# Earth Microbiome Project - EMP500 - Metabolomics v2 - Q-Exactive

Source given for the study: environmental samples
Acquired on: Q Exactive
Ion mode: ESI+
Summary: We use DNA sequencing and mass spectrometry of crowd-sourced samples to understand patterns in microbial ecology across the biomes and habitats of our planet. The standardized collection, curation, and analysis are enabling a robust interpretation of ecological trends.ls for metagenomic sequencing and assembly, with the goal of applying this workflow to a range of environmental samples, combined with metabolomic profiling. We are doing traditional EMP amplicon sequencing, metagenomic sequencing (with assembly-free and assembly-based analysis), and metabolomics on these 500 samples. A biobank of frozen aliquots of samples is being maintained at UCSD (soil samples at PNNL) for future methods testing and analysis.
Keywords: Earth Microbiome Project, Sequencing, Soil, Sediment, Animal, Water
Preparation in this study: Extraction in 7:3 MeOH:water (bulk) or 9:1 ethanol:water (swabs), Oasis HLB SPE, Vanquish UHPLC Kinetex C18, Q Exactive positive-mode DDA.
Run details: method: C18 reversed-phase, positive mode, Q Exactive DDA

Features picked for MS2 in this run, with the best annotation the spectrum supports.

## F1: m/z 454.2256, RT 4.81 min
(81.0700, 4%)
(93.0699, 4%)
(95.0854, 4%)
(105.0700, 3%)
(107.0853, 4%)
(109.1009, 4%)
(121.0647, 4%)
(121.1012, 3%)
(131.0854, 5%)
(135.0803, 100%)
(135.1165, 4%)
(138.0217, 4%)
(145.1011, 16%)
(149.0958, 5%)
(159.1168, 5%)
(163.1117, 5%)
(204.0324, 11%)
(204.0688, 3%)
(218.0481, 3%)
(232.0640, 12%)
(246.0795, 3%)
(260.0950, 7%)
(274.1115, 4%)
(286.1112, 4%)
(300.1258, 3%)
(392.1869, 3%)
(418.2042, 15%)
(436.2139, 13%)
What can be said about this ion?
Assigned ions: 436.2139 C23H34NO5S+, 418.2042 C23H32NO4S+, 145.1011 C11H13+, 135.0803 C9H11O+. Tentative composition C23H36NO6S+.

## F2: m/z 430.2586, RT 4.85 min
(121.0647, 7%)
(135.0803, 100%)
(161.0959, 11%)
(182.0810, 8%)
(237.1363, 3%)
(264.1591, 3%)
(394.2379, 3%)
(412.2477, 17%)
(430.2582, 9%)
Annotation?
Peaks explained: 412.2477 C25H34NO4+, 135.0803 C9H11O+. Composition C25H36NO5+; not identified further.

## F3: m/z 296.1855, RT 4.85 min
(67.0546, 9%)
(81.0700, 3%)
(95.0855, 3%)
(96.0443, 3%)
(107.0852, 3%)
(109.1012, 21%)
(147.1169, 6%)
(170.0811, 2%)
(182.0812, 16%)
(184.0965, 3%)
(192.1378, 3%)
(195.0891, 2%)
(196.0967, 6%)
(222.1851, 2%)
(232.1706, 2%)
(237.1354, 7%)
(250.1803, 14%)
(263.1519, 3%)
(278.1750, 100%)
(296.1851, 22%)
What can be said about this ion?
Main product ions: 278.1750 C16H24NO3+, 109.1012 C8H13+. Ion C16H26NO4+, likely [M+H]+ of C16H25NO4; structure open.

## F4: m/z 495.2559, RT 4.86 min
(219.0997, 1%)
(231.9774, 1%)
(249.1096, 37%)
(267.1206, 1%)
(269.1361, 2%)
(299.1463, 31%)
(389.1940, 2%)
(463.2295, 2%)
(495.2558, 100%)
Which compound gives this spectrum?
Ion C24H40NaO9+, likely [M+Na]+ of C24H40O9; structure open.

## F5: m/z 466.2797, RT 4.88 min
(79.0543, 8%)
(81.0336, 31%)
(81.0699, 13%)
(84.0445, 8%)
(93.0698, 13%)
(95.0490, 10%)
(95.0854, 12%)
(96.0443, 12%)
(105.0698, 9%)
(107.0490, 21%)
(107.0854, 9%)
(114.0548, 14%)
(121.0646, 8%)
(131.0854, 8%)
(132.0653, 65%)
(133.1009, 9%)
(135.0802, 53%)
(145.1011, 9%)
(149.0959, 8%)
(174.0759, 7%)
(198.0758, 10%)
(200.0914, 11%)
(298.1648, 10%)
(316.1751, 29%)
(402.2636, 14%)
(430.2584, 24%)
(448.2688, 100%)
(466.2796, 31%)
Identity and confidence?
Composition C25H40NO7+; not identified further.

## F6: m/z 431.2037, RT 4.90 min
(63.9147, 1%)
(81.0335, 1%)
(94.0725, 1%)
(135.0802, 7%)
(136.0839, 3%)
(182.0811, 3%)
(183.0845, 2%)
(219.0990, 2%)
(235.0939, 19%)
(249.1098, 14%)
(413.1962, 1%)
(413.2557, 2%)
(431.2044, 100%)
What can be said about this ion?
Ion C22H32NaO7+, likely [M+Na]+ of C22H32O7; structure open.

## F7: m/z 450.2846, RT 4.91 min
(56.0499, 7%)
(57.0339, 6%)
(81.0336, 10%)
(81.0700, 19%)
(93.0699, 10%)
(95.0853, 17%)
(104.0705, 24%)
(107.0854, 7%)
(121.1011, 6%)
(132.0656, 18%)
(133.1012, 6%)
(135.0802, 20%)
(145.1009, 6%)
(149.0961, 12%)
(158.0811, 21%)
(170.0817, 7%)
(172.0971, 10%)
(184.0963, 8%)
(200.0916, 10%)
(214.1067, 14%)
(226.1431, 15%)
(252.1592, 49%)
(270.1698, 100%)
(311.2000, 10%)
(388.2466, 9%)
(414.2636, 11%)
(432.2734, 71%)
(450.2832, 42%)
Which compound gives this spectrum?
Composition C25H40NO6+; not identified further.

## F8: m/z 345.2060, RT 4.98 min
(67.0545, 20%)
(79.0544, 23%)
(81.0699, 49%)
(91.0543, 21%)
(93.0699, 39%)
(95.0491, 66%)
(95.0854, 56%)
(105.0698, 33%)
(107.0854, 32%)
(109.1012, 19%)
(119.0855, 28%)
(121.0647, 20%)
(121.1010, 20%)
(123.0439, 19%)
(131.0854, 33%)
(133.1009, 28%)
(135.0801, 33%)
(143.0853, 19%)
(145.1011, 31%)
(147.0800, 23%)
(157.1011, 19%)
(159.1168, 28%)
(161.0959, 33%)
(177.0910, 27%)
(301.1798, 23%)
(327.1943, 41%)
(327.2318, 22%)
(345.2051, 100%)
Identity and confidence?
Assigned ions: 95.0854 C7H11+, 95.0491 C6H7O+, 81.0699 C6H9+. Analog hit: 9-hydroxy-1,4a-dimethyl-7-propan-2-yl-2,3,4,9,10,10a-hexahydrophenanthrene-1-carboxylic acid | CC(C)c1ccc2c(c1)C(O)CC1C(C)(C(=O)O)CCCC21C | [M+H]+ | delta +27.9949 | +CO. (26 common, 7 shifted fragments) Formula C21H28O4, [M+H]+. Treat the relationship as a lead only.
